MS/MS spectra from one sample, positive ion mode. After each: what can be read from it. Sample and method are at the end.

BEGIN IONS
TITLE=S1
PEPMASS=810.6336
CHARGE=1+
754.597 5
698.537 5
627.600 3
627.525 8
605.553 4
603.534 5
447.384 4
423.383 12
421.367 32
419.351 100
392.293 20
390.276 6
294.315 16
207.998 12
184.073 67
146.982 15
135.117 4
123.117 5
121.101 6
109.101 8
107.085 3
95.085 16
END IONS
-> C47H89NO7P+; most likely C47H88NO7P as [M+H]+. No structure assigned. Likely class: Glycerophospholipids. Eluted at 64.5 min.
Assigned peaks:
  95.085 C7H11+
  109.101 C8H13+
  121.101 C9H13+
  123.117 C9H15+
  135.117 C10H15+
  184.073 C5H15NO4P+
  294.315 C20H40N+
  390.276 C20H41NO4P+
  419.351 C27H47O3+
  421.367 C27H49O3+
  423.383 C27H51O3+
  447.384 C29H51O3+
  603.534 C39H71O4+

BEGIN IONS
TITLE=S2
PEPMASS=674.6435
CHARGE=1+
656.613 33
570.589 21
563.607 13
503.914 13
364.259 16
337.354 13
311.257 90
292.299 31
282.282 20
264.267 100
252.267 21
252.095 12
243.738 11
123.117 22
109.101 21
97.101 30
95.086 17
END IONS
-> [M+H]+ of Cer 44:3;O2, C44H83NO3. Eluted at 64.6 min.
Assigned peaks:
  95.086 C7H11+
  97.101 C7H13+
  109.101 C8H13+
  123.117 C9H15+
  252.267 C17H34N+
  264.267 C18H34N+
  292.299 C20H38N+
  311.257 C19H35O3+
  656.613 C44H80O3+•

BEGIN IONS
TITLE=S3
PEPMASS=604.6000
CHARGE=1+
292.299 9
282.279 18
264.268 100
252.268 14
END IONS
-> Cer 18:1;O2/22:0, C40H79NO3, [M+H-H2O]+; ceramide by its class-specific fragments. Eluted at 64.2 min.
Assigned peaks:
  252.268 C17H34N+
  264.268 C18H34N+
  282.279 C18H36NO+
  292.299 C20H38N+

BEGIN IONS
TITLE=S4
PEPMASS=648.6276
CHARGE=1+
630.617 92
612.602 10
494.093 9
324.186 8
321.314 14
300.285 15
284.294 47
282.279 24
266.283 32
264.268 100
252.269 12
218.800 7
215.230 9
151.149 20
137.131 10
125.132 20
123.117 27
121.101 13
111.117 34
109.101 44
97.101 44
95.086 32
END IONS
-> Lipid: Cer 18:1;O2/24:1 (C42H81NO3, [M+H]+). Eluted at 64.2 min.
Assigned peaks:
  95.086 C7H11+
  97.101 C7H13+
  109.101 C8H13+
  111.117 C8H15+
  121.101 C9H13+
  123.117 C9H15+
  125.132 C9H17+
  137.131 C10H17+
  151.149 C11H19+
  252.269 C17H34N+
  264.268 C18H34N+
  266.283 C18H36N+
  282.279 C18H36NO+
  284.294 C18H38NO+
  321.314 C22H41O+
  630.617 C42H80NO2+ (loss of H2O)

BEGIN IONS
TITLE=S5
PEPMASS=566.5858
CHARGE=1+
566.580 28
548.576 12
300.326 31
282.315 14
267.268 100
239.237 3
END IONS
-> C37H76NO2+; most likely C37H75NO2 as [M+H]+. No structure assigned. Eluted at 64.0 min.
Assigned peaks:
  267.268 C18H35O+
  282.315 C19H40N+
  300.326 C19H42NO+
  548.576 C37H74NO+ (loss of H2O)
  566.580 precursor

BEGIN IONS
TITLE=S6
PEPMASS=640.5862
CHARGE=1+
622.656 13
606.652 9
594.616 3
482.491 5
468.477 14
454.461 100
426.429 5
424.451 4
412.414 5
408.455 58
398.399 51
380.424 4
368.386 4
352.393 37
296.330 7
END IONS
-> Ion formula C39H78NO5+; adduct and structure open. Eluted at 64.2 min.
Assigned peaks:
  296.330 C20H42N+
  352.393 C24H50N+
  398.399 C25H52NO2+
  408.455 C28H58N+
  412.414 C26H54NO2+
  426.429 C27H56NO2+
  454.461 C29H60NO2+
  468.477 C30H62NO2+
  482.491 C31H64NO2+

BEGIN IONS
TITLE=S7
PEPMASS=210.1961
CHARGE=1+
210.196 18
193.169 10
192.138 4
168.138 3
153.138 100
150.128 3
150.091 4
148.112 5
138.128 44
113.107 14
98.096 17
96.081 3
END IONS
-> C12H24N3+; most likely C12H23N3 as [M+H]+. No structure assigned. Eluted at 64.6 min.
Assigned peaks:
  98.096 C6H12N+
  113.107 C6H13N2+ (loss of C6H11N)
  138.128 C9H16N+ (loss of C3H8N2)
  153.138 C9H17N2+ (loss of C3H7N)
  193.169 C12H21N2+ (loss of NH3)
  210.196 precursor

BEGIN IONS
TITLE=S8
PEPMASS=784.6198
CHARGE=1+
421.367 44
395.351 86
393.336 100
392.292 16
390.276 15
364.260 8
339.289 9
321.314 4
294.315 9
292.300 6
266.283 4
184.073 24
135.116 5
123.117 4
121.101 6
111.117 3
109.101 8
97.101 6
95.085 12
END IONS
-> Ion formula C45H87NO7P+; adduct and structure open. Likely class: Glycerophospholipids. Eluted at 63.9 min.
Assigned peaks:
  95.085 C7H11+
  97.101 C7H13+
  109.101 C8H13+
  121.101 C9H13+
  123.117 C9H15+
  135.116 C10H15+
  184.073 C5H15NO4P+
  292.300 C20H38N+
  294.315 C20H40N+
  321.314 C22H41O+
  339.289 C21H39O3+
  364.260 C18H39NO4P+
  390.276 C20H41NO4P+
  393.336 C25H45O3+
  395.351 C25H47O3+
  421.367 C27H49O3+

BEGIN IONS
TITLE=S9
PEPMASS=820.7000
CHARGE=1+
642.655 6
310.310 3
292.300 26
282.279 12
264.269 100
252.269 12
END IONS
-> C50H94NO7+; most likely C50H95NO8 as [M+H-H2O]+. No structure assigned. Likely class: Sphingolipids. Eluted at 63.9 min.
Assigned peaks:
  252.269 C17H34N+
  264.269 C18H34N+
  282.279 C18H36NO+
  292.300 C20H38N+
  642.655 C44H84NO+

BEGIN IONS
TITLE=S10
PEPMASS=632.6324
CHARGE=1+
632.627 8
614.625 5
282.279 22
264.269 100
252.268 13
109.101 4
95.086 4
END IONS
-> Fragments are those of a ceramide. Mass fits Cer 18:1;O2/24:0, C42H83NO3, as [M+H-H2O]+. Eluted at 64.1 min.
Assigned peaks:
  95.086 C7H11+
  109.101 C8H13+
  252.268 C17H34N+
  264.269 C18H34N+
  282.279 C18H36NO+
  614.625 C42H80NO+ (loss of H2O)
  632.627 precursor

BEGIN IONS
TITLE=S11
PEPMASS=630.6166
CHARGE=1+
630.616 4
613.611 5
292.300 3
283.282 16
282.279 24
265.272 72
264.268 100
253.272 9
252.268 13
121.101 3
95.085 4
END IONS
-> Ion formula C42H80NO2+; adduct and structure open. Likely class: Sphingolipids. Eluted at 64.2 min.
Assigned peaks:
  95.085 C7H11+
  252.268 C17H34N+
  264.268 C18H34N+
  282.279 C18H36NO+
  630.616 precursor

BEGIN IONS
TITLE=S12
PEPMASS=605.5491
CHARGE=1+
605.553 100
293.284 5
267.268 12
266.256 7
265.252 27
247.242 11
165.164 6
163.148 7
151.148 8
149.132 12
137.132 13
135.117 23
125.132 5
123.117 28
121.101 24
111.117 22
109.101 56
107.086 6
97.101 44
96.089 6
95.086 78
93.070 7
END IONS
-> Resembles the [M+H-H2O]+ spectrum of DG 34:1 (m/z 577.5190); the precursor differs by +C2H4. That gives C39H73O4+. The link is tentative. Eluted at 64.0 min.
Assigned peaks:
  93.070 C7H9+
  95.086 C7H11+
  97.101 C7H13+
  107.086 C8H11+
  109.101 C8H13+
  111.117 C8H15+
  121.101 C9H13+
  123.117 C9H15+
  125.132 C9H17+
  135.117 C10H15+
  137.132 C10H17+
  149.132 C11H17+
  151.148 C11H19+
  163.148 C12H19+
  165.164 C12H21+
  247.242 C18H31+
  265.252 C18H33O+
  267.268 C18H35O+
  293.284 C20H37O+
  605.553 precursor

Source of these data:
Organism or sample type: Homo sapiens
Instrument: LTQ Orbitrap Velos
Preparation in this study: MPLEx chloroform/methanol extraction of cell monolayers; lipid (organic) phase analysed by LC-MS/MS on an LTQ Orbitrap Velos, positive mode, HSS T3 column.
Run details: method: lipidomics LC-MS/MS positive mode, HSS T3 column, LTQ Orbitrap Velos; time: 0 h; treatment: icMERS-CoV infection; material: primary human airway epithelial cells
Project: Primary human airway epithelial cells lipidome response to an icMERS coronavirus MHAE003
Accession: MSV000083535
